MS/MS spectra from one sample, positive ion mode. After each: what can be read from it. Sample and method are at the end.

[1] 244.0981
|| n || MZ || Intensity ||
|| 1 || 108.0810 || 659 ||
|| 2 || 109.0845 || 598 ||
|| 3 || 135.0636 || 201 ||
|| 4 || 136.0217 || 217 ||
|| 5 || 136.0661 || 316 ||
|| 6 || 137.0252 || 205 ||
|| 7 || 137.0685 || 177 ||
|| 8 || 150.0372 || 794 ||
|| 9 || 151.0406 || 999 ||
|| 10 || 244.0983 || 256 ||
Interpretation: Unknown. Eluted at 499 s.

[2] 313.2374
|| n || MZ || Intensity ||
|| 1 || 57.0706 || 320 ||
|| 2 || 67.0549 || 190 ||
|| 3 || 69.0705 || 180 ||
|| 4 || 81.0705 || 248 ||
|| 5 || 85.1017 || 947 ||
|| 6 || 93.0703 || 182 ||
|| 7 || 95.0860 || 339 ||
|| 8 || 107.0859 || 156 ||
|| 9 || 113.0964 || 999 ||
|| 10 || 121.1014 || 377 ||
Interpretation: The ion is C18H33O4+. Confidence 0.99. Eluted at 482 s.
Peaks:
  57.0706 C4H9+
  67.0549 C5H7+
  69.0705 C5H9+
  81.0705 C6H9+
  85.1017 C6H13+
  93.0703 C7H9+
  95.0860 C7H11+
  107.0859 C8H11+
  113.0964 C7H13O+
  121.1014 C9H13+

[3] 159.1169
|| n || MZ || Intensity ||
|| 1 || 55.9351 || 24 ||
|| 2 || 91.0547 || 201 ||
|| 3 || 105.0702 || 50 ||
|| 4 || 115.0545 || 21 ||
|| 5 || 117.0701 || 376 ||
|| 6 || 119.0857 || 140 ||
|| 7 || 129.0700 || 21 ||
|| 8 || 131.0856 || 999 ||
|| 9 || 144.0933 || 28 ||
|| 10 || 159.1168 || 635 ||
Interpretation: The ion is C12H15+. May be an in-source fragment. Confidence 0.99. Eluted at 480 s.
Peaks:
  91.0547 C7H7+
  105.0702 C8H9+
  117.0701 C9H9+
  119.0857 C9H11+
  131.0856 C10H11+
  159.1168 C12H15+ precursor

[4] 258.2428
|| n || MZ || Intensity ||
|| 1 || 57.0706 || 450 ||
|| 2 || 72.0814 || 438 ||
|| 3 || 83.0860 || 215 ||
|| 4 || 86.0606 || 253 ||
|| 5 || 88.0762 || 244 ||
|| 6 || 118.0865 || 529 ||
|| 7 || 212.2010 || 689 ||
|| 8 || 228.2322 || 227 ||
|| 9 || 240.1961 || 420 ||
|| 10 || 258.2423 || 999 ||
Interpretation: The ion is C15H32NO2+. Confidence 0.98. Eluted at 468 s.
Peaks:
  57.0706 C4H9+
  72.0814 C4H10N+
  83.0860 C6H11+
  86.0606 C4H8NO+
  88.0762 C4H10NO+
  118.0865 C5H12NO2+
  212.2010 C13H26NO+
  228.2322 C14H30NO+
  258.2423 C15H32NO2+ precursor

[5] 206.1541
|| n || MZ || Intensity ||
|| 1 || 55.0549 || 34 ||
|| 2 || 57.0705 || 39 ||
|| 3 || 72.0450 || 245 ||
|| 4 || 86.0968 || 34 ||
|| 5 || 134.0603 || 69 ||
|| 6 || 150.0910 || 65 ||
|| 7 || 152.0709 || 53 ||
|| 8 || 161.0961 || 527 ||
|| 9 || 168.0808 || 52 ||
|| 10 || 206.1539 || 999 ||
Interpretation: C13H20NO+; most likely C13H19NO as [M+H]+. No structure assigned. Likely class: Benzene and substituted derivatives. Confidence 0.99. Eluted at 478 s.
Peaks:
  55.0549 C4H7+
  57.0705 C4H9+
  72.0450 C3H6NO+
  86.0968 C5H12N+
  134.0603 C8H8NO+
  150.0910 C9H12NO+
  161.0961 C11H13O+
  206.1539 C13H20NO+ precursor

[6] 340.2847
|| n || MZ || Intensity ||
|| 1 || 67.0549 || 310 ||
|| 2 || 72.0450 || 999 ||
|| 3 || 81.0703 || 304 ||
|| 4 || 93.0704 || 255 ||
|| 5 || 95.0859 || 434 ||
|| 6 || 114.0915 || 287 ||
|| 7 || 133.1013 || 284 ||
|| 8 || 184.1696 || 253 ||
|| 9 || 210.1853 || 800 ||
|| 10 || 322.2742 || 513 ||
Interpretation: The ion is C20H38NO3+. Confidence 1.00. Eluted at 485 s.
Peaks:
  67.0549 C5H7+
  72.0450 C3H6NO+
  81.0703 C6H9+
  93.0704 C7H9+
  95.0859 C7H11+
  114.0915 C6H12NO+
  133.1013 C10H13+
  184.1696 C11H22NO+
  210.1853 C13H24NO+
  322.2742 C20H36NO2+

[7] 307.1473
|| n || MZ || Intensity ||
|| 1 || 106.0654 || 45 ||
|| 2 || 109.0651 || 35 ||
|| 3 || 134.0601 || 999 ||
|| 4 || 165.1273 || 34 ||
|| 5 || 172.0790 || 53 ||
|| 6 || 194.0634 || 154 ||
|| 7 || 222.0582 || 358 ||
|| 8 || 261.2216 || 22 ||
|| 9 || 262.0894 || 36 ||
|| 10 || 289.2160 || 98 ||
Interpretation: No confident match or formula. Eluted at 498 s.

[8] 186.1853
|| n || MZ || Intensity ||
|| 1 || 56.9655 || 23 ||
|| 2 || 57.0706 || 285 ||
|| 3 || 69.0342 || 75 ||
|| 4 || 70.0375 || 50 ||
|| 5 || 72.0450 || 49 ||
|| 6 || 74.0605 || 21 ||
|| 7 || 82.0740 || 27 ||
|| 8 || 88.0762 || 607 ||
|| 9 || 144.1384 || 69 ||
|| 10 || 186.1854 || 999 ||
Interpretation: C11H24NO+; most likely C11H23NO as [M+H]+. No structure assigned. Confidence 0.92. Eluted at 495 s.
Peaks:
  57.0706 C4H9+
  69.0342 C4H5O+
  72.0450 C3H6NO+
  88.0762 C4H10NO+
  144.1384 C8H18NO+
  186.1854 C11H24NO+ precursor

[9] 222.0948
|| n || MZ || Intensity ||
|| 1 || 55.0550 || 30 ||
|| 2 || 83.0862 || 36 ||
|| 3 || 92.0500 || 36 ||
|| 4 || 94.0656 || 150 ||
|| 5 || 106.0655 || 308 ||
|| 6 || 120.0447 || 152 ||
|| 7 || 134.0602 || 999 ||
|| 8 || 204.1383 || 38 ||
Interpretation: Best ion formula, uncertain: C12H16NOS+. Confidence 0.63. Eluted at 484 s.
Peaks:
  94.0656 C6H8N+
  106.0655 C7H8N+
  120.0447 C7H6NO+
  134.0602 C8H8NO+

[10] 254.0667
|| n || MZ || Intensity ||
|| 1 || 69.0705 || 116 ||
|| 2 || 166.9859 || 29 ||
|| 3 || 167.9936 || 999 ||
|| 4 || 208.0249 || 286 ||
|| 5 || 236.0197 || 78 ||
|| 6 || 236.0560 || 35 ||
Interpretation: C12H16NOS2+; most likely C12H15NOS2 as [M+H]+. No structure assigned. Likely class: Benzothiazoles. Confidence 0.94. Eluted at 499 s.
Peaks:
  69.0705 C5H9+
  167.9936 C7H6NS2+
  208.0249 C10H10NS2+
Possible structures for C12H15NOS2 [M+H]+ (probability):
  4-(1,3-benzothiazol-2-ylsulfanyl)-2-methylbutan-2-ol, CC(C)(O)CCSc1nc2ccccc2s1: 0.14
  other: 0.86

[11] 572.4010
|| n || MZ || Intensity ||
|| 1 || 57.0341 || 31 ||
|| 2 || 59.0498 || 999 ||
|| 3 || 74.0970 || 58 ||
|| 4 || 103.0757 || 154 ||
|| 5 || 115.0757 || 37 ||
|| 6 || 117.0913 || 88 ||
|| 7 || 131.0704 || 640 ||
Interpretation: C27H58NO11+; most likely C27H54O11 as [M+NH4]+. No structure assigned. Confidence 0.98. Eluted at 469 s.
Peaks:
  59.0498 C3H7O+
  103.0757 C5H11O2+
  117.0913 C6H13O2+
  131.0704 C6H11O3+
Possible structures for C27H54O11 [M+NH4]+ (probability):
  CC(O)COC(C)COC(C)COC(C)COC(C)COC(C)COC(C)COC(C)COC(C)C(=O)O (in silico): 0.10
  CC(O)COC(C)COC(C)COC(C)C(=O)OC(C)COC(C)COC(C)COC(C)COC(C)CO: 0.08
  CC(O)COC(C)COC(C)COC(C)COC(C)COC(C)COC(C)COC(C)COCCC(=O)O: 0.07
  other: 0.75

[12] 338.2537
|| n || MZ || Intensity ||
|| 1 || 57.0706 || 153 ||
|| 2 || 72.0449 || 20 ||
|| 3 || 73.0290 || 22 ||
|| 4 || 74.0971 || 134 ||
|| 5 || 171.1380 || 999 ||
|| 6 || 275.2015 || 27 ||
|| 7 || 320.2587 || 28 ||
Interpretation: C16H36NO6+; most likely C16H32O6 as [M+NH4]+. No structure assigned. Likely class: Fatty Acyls. Confidence 0.99. Eluted at 479 s.
Peaks:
  57.0706 C4H9+
  171.1380 C10H19O2+
Possible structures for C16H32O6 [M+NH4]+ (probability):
  CCCCC(CC)C(=O)OCCOCCOCCOCCO: 0.07
  2-[2-[2-(2-hydroxyethoxy)ethoxy]ethoxy]ethyl octanoate, CCCCCCCC(=O)OCCOCCOCCOCCO: 0.03
  CCCC(CCC)C(=O)OCCOCCOCCOCCO (in silico): 0.03
  other: 0.87

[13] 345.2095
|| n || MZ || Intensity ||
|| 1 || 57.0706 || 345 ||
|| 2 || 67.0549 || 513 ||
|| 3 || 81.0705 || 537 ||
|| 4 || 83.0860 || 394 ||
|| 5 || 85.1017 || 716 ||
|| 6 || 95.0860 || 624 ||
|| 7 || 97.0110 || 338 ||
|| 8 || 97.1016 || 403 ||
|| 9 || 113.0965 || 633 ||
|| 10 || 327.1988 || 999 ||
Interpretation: C18H33O4S+ fits the precursor and fragments; [M+H]+ of C18H32O4S. Structure not assigned. Eluted at 489 s.
Peaks:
  57.0706 C4H9+
  67.0549 C5H7+
  81.0705 C6H9+
  83.0860 C6H11+
  85.1017 C6H13+
  95.0860 C7H11+
  97.0110 C5H5S+
  97.1016 C7H13+
  113.0965 C7H13O+
  327.1988 C18H31O3S+

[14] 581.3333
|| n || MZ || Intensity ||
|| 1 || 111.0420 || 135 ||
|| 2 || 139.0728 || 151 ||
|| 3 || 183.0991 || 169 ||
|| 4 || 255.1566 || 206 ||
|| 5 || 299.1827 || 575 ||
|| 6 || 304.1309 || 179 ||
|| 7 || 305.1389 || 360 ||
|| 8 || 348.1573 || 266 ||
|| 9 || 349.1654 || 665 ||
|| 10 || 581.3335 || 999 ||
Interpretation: Not annotated. Eluted at 476 s.

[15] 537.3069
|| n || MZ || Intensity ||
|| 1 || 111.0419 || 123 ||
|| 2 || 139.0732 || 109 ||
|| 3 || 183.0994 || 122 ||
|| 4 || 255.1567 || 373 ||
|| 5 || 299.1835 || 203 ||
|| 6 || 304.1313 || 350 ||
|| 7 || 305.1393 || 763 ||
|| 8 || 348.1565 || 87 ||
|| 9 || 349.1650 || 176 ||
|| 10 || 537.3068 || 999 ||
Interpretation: No annotation. Eluted at 474 s.

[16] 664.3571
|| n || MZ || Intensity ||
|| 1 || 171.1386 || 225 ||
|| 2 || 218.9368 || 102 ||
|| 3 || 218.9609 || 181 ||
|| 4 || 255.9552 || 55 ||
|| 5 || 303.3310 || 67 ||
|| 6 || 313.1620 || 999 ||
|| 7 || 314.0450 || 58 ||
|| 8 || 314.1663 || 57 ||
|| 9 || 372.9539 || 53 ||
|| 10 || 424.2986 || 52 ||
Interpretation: No annotation. Eluted at 485 s.

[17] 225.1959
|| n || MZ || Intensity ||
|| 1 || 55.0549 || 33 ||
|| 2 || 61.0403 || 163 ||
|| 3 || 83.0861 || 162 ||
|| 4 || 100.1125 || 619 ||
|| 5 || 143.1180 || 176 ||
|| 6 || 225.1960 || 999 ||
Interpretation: Dicyclohexylurea, O=C(NC1CCCCC1)NC1CCCCC1; C13H24N2O, [M+H]+. No standard was run. Likely class: Organic carbonic acids and derivatives. Confidence 1.00. Eluted at 474 s.
Peaks:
  55.0549 C4H7+
  83.0861 C6H11+ (piece *C1CCCCC1)
  100.1125 C6H14N+ (piece *NC1CCCCC1)
  143.1180 C7H15N2O+ (piece *NC(=O)NC1CCCCC1)
  225.1960 C13H25N2O+ precursor
Possible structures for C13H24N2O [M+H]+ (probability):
  Dicyclohexylurea, O=C(NC1CCCCC1)NC1CCCCC1: 1.00
  other: 0.00

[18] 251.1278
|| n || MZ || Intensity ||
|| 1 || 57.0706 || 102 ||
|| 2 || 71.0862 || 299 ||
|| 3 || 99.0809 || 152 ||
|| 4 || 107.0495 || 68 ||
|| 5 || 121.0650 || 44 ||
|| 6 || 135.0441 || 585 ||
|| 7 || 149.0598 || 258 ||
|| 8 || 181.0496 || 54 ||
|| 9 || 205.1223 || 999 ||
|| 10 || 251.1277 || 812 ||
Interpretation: C14H19O4+; most likely C14H18O4 as [M+H]+. No structure assigned. Confidence 0.87. Eluted at 493 s.
Peaks:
  57.0706 C4H9+
  71.0862 C5H11+
  99.0809 C6H11O+
  107.0495 C7H7O+
  121.0650 C8H9O+
  135.0441 C8H7O2+
  149.0598 C9H9O2+
  181.0496 C9H9O4+
  205.1223 C13H17O2+
  251.1277 C14H19O4+ precursor

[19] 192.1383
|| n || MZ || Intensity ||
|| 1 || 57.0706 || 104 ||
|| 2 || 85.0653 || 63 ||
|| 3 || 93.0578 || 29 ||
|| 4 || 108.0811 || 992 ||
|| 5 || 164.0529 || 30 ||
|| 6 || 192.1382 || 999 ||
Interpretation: C12H18NO+; most likely C12H17NO as [M+H]+. No structure assigned. Likely class: Benzene and substituted derivatives. Confidence 0.96. Eluted at 470 s.
Peaks:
  57.0706 C4H9+
  85.0653 C5H9O+
  108.0811 C7H10N+
  192.1382 C12H18NO+ precursor
Possible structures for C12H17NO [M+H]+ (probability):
  N-(4-methylphenyl)pentanamide, CCCCC(=O)Nc1ccc(C)cc1: 0.22
  3-methyl-N-(4-methylphenyl)butanamide, Cc1ccc(NC(=O)CC(C)C)cc1: 0.15
  other: 0.63

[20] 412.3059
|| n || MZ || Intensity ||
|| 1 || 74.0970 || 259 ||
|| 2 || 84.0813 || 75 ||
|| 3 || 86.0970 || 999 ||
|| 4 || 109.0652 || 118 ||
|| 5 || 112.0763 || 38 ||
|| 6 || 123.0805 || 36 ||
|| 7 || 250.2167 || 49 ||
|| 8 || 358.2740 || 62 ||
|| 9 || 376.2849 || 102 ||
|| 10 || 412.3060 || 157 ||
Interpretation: C23H42NO5+; most likely C23H41NO5 as [M+H]+. No structure assigned. Confidence 0.76. Eluted at 469 s.
Peaks:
  74.0970 C4H12N+
  84.0813 C5H10N+
  86.0970 C5H12N+
  109.0652 C7H9O+
  250.2167 C16H28NO+
  358.2740 C23H36NO2+
  376.2849 C23H38NO3+
  412.3060 C23H42NO5+ precursor

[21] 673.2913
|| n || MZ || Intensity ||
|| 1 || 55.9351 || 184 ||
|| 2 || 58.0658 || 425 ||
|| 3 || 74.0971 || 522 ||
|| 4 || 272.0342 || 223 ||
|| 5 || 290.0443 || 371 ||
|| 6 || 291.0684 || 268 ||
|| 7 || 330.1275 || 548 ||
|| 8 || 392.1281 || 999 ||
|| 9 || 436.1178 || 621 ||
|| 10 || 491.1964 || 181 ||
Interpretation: No annotation. Eluted at 492 s.

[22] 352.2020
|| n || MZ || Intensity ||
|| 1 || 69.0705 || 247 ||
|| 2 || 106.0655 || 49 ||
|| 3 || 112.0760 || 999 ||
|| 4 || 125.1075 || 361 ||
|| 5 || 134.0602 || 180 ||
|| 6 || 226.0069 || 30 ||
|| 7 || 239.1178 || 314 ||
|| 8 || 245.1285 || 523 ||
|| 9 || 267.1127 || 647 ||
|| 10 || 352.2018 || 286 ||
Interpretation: The ion is C21H26N3O2+. Likely class: Benzene and substituted derivatives. Confidence 0.98. Eluted at 484 s.
Peaks:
  69.0705 C5H9+
  106.0655 C7H8N+
  112.0760 C6H10NO+
  125.1075 C7H13N2+
  134.0602 C8H8NO+
  239.1178 C15H15N2O+
  245.1285 C14H17N2O2+
  267.1127 C16H15N2O2+
  352.2018 C21H26N3O2+ precursor

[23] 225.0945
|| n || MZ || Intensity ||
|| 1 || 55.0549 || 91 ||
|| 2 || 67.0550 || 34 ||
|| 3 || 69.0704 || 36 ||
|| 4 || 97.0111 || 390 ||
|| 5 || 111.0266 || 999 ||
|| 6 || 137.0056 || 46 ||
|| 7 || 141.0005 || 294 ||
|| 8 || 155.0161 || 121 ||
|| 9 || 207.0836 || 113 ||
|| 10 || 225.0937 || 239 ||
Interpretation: The ion is C12H17O2S+. Confidence 0.99. Eluted at 498 s.
Peaks:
  55.0549 C4H7+
  97.0111 C5H5S+
  111.0266 C6H7S+
  137.0056 C7H5OS+
  141.0005 C6H5O2S+
  155.0161 C7H7O2S+
  207.0836 C12H15OS+
  225.0937 C12H17O2S+ precursor

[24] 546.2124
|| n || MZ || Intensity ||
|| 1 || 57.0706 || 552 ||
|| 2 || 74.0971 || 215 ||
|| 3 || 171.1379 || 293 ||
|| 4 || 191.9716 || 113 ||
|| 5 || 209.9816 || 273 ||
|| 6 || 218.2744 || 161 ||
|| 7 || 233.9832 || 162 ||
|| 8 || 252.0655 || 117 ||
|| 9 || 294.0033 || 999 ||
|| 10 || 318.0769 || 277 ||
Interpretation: Unassigned. Eluted at 479 s.

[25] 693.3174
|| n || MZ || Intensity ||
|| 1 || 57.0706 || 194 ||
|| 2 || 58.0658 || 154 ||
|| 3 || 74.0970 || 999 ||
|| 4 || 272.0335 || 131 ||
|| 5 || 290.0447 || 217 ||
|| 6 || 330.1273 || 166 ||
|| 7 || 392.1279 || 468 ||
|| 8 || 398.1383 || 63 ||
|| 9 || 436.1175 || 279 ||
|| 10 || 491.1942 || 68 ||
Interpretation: Not annotated. Eluted at 492 s.

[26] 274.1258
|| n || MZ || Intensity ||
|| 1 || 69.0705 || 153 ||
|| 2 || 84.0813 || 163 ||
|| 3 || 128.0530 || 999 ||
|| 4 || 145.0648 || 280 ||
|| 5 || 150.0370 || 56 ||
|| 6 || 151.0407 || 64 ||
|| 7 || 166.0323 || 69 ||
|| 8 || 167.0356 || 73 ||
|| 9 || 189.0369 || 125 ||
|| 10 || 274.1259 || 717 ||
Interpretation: Level 4: C16H20NOS+. Eluted at 476 s.
Peaks:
  69.0705 C5H9+
  84.0813 C5H10N+
  128.0530 C6H10NS+
  145.0648 C10H9O+
  150.0370 C8H8NS+
  166.0323 C8H8NOS+
  189.0369 C11H9OS+
  274.1259 C16H20NOS+ precursor

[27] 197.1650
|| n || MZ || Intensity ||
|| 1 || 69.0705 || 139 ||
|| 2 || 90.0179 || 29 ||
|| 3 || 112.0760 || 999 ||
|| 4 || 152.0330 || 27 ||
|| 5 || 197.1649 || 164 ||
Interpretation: The ion is C11H21N2O+. Confidence 0.99. Eluted at 482 s.
Peaks:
  69.0705 C5H9+
  112.0760 C6H10NO+
  197.1649 C11H21N2O+ precursor

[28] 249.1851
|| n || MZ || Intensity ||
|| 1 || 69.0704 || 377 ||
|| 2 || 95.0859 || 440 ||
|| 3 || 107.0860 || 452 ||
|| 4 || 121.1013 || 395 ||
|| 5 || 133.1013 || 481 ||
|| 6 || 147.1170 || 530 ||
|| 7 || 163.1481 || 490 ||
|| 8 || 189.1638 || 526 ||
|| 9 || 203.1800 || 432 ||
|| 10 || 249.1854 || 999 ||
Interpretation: The ion is C16H25O2+. Confidence 1.00. Eluted at 490 s.
Peaks:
  69.0704 C5H9+
  95.0859 C7H11+
  107.0860 C8H11+
  121.1013 C9H13+
  133.1013 C10H13+
  147.1170 C11H15+
  163.1481 C12H19+
  189.1638 C14H21+
  203.1800 C15H23+
  249.1854 C16H25O2+ precursor

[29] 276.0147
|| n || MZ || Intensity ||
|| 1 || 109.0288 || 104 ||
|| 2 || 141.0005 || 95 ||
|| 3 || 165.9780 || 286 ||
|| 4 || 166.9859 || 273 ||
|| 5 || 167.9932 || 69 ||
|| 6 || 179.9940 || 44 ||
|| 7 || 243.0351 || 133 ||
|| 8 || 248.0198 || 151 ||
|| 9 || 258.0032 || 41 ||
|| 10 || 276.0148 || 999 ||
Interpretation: C13H10NO2S2+; most likely C13H9NO2S2 as [M+H]+. No structure assigned. Likely class: Benzothiazoles. Confidence 0.91. Eluted at 499 s.
Peaks:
  109.0288 C6H5O2+
  141.0005 C6H5O2S+
  165.9780 C7H4NS2+
  166.9859 C7H5NS2+•
  167.9932 C7H6NS2+
  179.9940 C8H6NS2+
  243.0351 C13H9NO2S+•
  248.0198 C12H10NOS2+
  276.0148 C13H10NO2S2+ precursor

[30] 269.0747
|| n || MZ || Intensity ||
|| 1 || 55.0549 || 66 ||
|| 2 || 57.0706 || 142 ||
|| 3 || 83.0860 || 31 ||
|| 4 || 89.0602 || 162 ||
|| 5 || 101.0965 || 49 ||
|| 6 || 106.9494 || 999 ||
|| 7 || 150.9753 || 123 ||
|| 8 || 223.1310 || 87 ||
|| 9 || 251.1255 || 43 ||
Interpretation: C10H22BrO3+; most likely C10H21BrO3 as [M+H]+. No structure assigned. Likely class: Organooxygen compounds. Confidence 1.00. Eluted at 493 s.
Peaks:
  55.0549 C4H7+
  57.0706 C4H9+
  89.0602 C4H9O2+
  101.0965 C6H13O+
  106.9494 C2H4Br+
  150.9753 C4H8BrO+
Possible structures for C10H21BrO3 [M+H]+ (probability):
  1-[2-[2-(2-bromoethoxy)ethoxy]ethoxy]butane, CCCCOCCOCCOCCBr: 0.41
  other: 0.59

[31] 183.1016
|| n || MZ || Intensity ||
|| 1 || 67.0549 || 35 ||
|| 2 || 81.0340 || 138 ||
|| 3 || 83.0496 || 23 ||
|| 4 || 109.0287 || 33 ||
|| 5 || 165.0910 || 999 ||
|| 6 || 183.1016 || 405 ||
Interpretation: C10H15O3+; most likely C10H14O3 as [M+H]+. No structure assigned. Confidence 0.96. Eluted at 491 s.
Peaks:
  81.0340 C5H5O+
  165.0910 C10H13O2+
  183.1016 C10H15O3+ precursor

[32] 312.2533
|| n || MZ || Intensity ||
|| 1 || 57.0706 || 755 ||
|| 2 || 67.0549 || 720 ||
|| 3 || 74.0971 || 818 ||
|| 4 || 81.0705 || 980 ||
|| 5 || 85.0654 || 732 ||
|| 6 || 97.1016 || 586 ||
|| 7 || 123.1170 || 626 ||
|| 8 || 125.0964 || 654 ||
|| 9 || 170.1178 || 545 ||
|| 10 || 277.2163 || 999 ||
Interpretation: The ion is C18H34NO3+. Confidence 0.98. Eluted at 496 s.
Peaks:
  57.0706 C4H9+
  67.0549 C5H7+
  74.0971 C4H12N+
  81.0705 C6H9+
  85.0654 C5H9O+
  97.1016 C7H13+
  123.1170 C9H15+
  125.0964 C8H13O+
  170.1178 C9H16NO2+
  277.2163 C18H29O2+

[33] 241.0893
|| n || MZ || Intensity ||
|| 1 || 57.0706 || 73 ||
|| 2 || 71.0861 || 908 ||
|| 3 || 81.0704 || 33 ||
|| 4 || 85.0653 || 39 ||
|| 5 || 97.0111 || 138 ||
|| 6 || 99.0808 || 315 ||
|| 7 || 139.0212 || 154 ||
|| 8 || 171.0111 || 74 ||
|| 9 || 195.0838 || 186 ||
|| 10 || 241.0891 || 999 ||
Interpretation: C12H17O3S+; most likely C12H16O3S as [M+H]+. No structure assigned. Likely class: Organooxygen compounds. Confidence 1.00. Eluted at 492 s.
Peaks:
  57.0706 C4H9+
  71.0861 C5H11+
  85.0653 C5H9O+
  97.0111 C5H5S+
  99.0808 C6H11O+
  139.0212 C7H7OS+
  171.0111 C7H7O3S+
  195.0838 C11H15OS+
  241.0891 C12H17O3S+ precursor

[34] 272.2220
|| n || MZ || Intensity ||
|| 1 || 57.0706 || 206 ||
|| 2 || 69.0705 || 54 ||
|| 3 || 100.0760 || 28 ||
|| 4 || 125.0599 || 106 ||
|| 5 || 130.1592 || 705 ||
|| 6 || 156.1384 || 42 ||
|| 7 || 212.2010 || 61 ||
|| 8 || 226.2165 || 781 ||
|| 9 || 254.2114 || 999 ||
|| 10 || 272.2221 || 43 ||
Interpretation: C15H30NO3+; most likely C15H29NO3 as [M+H]+. No structure assigned. Likely class: Fatty Acyls. Confidence 0.99. Eluted at 497 s.
Peaks:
  57.0706 C4H9+
  69.0705 C5H9+
  125.0599 C7H9O2+
  130.1592 C8H20N+
  156.1384 C9H18NO+
  212.2010 C13H26NO+
  226.2165 C14H28NO+
  254.2114 C15H28NO2+
  272.2221 C15H30NO3+ precursor
Possible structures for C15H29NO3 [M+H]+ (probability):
  7-(octylamino)-7-oxoheptanoic acid, CCCCCCCCNC(=O)CCCCCC(=O)O: 0.10
  CCCCN(CCCC)C(=O)CCCCCC(=O)O (in silico): 0.09
  other: 0.81

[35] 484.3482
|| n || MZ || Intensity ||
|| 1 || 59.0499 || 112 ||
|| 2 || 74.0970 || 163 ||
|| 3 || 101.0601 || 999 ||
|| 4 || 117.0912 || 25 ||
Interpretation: C23H50NO9+; most likely C23H46O9 as [M+NH4]+. No structure assigned. Confidence 0.96. Eluted at 479 s.
Peaks:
  59.0499 C3H7O+
  101.0601 C5H9O2+
Possible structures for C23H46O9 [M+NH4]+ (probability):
  CC(=O)OC(C)COC(C)COC(C)COC(C)COC(C)COC(C)COC(C)CO (in silico): 0.10
  CC(=O)OCC(C)OCC(C)OCC(C)OCC(C)OCC(C)OCC(C)OCC(C)O (in silico): 0.09
  other: 0.81

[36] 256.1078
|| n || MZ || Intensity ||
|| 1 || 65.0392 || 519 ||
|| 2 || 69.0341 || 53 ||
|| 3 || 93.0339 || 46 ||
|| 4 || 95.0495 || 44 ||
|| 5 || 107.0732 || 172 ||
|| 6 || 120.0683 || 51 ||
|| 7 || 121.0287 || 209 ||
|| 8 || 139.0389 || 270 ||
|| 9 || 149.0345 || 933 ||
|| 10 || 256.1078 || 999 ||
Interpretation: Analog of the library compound (CN(C)c1ccc(N=Nc2ccc(C(=O)O)cc2)cc1); mass difference -14.0157, -CH2. That gives C14H13N3O2 ([M+H]+). The link is tentative. Eluted at 477 s.
Peaks:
  65.0392 C5H5+
  93.0339 C6H5O+
  95.0495 C6H7O+
  107.0732 C7H9N+•
  121.0287 C7H5O2+
  139.0389 C5H5N3O2+•
  149.0345 C7H5N2O2+
  256.1078 C14H14N3O2+ precursor

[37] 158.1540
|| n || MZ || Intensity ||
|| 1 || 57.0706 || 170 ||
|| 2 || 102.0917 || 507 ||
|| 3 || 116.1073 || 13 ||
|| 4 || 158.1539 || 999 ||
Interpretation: C9H20NO+; most likely C9H19NO as [M+H]+. No structure assigned. Confidence 0.98. Eluted at 466 s.
Peaks:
  57.0706 C4H9+
  102.0917 C5H12NO+
  158.1539 C9H20NO+ precursor

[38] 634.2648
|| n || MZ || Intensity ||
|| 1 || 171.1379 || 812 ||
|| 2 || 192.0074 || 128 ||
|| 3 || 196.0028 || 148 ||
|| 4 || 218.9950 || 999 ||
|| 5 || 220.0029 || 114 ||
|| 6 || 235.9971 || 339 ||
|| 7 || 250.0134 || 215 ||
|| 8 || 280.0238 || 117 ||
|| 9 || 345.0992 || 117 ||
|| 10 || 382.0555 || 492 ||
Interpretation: No annotation. Eluted at 486 s.

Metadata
Acquired on: Q Exactive HF
Preparation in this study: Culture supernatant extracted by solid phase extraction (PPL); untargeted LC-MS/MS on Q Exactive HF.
Run details: extract: solid phase extraction (PPL); material: culture supernatant
Project: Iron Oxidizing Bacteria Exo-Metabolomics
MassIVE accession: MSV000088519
